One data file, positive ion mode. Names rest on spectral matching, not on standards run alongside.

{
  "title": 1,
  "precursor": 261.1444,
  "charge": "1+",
  "peaks": {"41.045": 0.02, "43.060": 0.02, "44.052": 0.04, "46.072": 0.02, "56.051": 0.03, "69.071": 0.11, "84.046": [0.80, "C4H6NO+"], "85.028": 0.02, "86.060": [0.01, "C4H8NO+"], "86.097": [1.00, "C5H12N+"], "101.953": 0.02, "102.059": 0.02, "116.931": 0.02, "118.946": 0.03, "130.049": [0.11, "C5H8NO3+"], "132.100": 0.29, "142.053": 0.02, "169.081": [0.11, "C4H13N2O5+"], "170.116": 0.10, "197.127": 0.03, "198.111": 0.19, "244.118": [0.09, "C11H18NO5+"]}
}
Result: C11H20N2O5, seen as [M+H]+. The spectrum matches gamma-Glutamylleucine, CC(C)CC(N=C(O)CCC(N)C(=O)O)C(=O)O (MSI level 2). Stereochemistry is not determined. Belongs to Organic acids and derivatives / Carboxylic acids and derivatives. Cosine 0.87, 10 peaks. RT = 132 s

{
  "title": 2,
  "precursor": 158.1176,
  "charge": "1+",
  "peaks": {"41.041": 0.05, "55.056": [0.16, "C4H7+"], "67.056": [0.18, "C5H7+"], "69.072": 0.07, "79.056": 0.05, "80.067": 0.04, "81.069": [0.07, "C6H9+"], "89.041": 0.07, "91.055": [0.18, "C7H7+"], "93.071": 0.02, "95.050": 0.02, "95.085": [1.00, "C7H11+"], "97.065": [0.06, "C6H9O+"], "98.975": 0.06, "115.052": 0.33, "142.064": 0.09, "143.079": 0.11}
}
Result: The ion is C8H16NO2+. Class: Carboxylic acids and derivatives. RT = 135 s

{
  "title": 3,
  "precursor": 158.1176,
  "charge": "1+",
  "peaks": {"41.041": 0.23, "43.020": 0.09, "44.016": 0.15, "55.056": 0.26, "56.052": 0.04, "57.036": 0.10, "65.043": 0.14, "67.055": [0.79, "C5H7+"], "69.068": [0.14, "C5H9+"], "77.040": [0.17, "C6H5+"], "79.057": 0.29, "81.070": [0.15, "C6H9+"], "81.073": 0.07, "91.057": 0.05, "93.070": [0.24, "C7H9+"], "95.086": [1.00, "C7H11+"], "97.064": [0.06, "C6H9O+"], "105.069": [0.06, "C8H9+"], "115.055": 0.08, "141.086": 0.16, "142.063": 0.09, "143.076": 0.25}
}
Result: The ion is C8H16NO2+. Class: Oxanes. RT = 141 s

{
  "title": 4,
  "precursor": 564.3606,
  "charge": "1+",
  "peaks": {"45.035": 0.02, "87.043": 0.02, "89.060": [0.30, "C4H9O2+"], "133.086": [0.44, "C6H13O3+"], "177.109": 0.10, "397.230": 0.06, "503.301": 0.03, "547.329": [1.00, "C24H51O13+"], "564.358": [0.71, "precursor"]}
}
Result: Tentative: dodecaethylene glycol (C24H50O13, [M+NH4]+), OCCOCCOCCOCCOCCOCCOCCOCCOCCOCCOCCOCCO, or a close isomer. (Organic oxygen compounds / Organooxygen compounds). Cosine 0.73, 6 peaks. RT = 148 s

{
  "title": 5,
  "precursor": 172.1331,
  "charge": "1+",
  "peaks": {"41.040": [0.08, "C3H5+"], "44.024": 0.09, "53.037": [0.10, "C4H5+"], "55.056": 0.14, "57.034": [0.09, "C3H5O+"], "65.040": [0.15, "C5H5+"], "67.056": [1.00, "C5H7+"], "69.070": [0.08, "C5H9+"], "72.045": 0.06, "79.056": [0.06, "C6H7+"], "81.068": 0.09, "81.075": 0.05, "83.086": [0.11, "C6H11+"], "84.962": 0.15, "91.056": [0.10, "C7H7+"], "93.072": 0.08, "95.086": [0.15, "C7H11+"], "105.069": [0.06, "C8H9+"], "109.101": [0.73, "C8H13+"], "119.084": [0.05, "C9H11+"], "155.105": 0.23, "157.088": 0.16}
}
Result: The ion is C9H18NO2+. RT = 160 s

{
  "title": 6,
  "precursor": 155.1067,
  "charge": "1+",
  "peaks": {"41.045": 0.21, "55.055": [0.55, "C4H7+"], "65.040": [0.14, "C5H5+"], "67.056": [1.00, "C5H7+"], "67.935": 0.10, "77.039": [0.09, "C6H5+"], "79.060": 0.54, "81.071": [0.26, "C6H9+"], "91.052": 0.26, "95.084": [0.15, "C7H11+"], "109.105": 0.33}
}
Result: Ion C9H15O2+, likely [M+H]+ of C9H14O2; structure open. RT = 167 s

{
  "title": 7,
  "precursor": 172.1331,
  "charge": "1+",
  "peaks": {"41.038": 0.01, "41.041": 0.08, "41.047": 0.02, "43.057": 0.04, "44.016": 0.06, "55.057": 0.25, "59.056": 0.07, "65.039": [0.11, "C5H5+"], "67.055": [1.00, "C5H7+"], "69.070": [0.07, "C5H9+"], "77.040": [0.16, "C6H5+"], "79.054": [0.10, "C6H7+"], "79.066": 0.03, "81.069": [0.19, "C6H9+"], "83.090": 0.05, "91.056": 0.13, "93.066": 0.02, "94.076": 0.06, "95.086": [0.13, "C7H11+"], "105.068": 0.02, "109.100": [0.39, "C8H13+"], "155.108": [0.08, "C9H15O2+"]}
}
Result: The ion is C9H18NO2+. RT = 170 s

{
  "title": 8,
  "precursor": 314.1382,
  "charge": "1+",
  "peaks": {"77.039": [0.13, "C6H5+"], "84.958": 0.04, "91.056": [0.30, "C7H7+"], "93.071": [0.18, "C7H9+"], "101.952": 0.03, "103.055": [0.09, "C8H7+"], "105.070": [0.05, "C8H9+"], "117.037": 0.05, "117.064": 0.04, "119.049": [0.18, "C8H7O+"], "121.065": [1.00, "C8H9O+"], "136.052": 0.16, "145.031": 0.12, "146.058": 0.12, "149.059": [0.04, "C9H9O2+"], "151.076": [0.31, "C9H11O2+"], "159.085": 0.03, "164.070": [0.39, "C9H10NO2+"], "175.092": 0.03, "177.055": [0.19, "C10H9O3+"], "208.114": [0.05, "C15H14N+"], "314.138": [0.06, "precursor"]}
}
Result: The ion is C18H20NO4+. RT = 190 s

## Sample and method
Source given for the study: unidentified soil organisms
Mass spectrometer: TripleTOF 5600
Sample: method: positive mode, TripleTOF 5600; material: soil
Data set: Nitrogen deposition soil samples
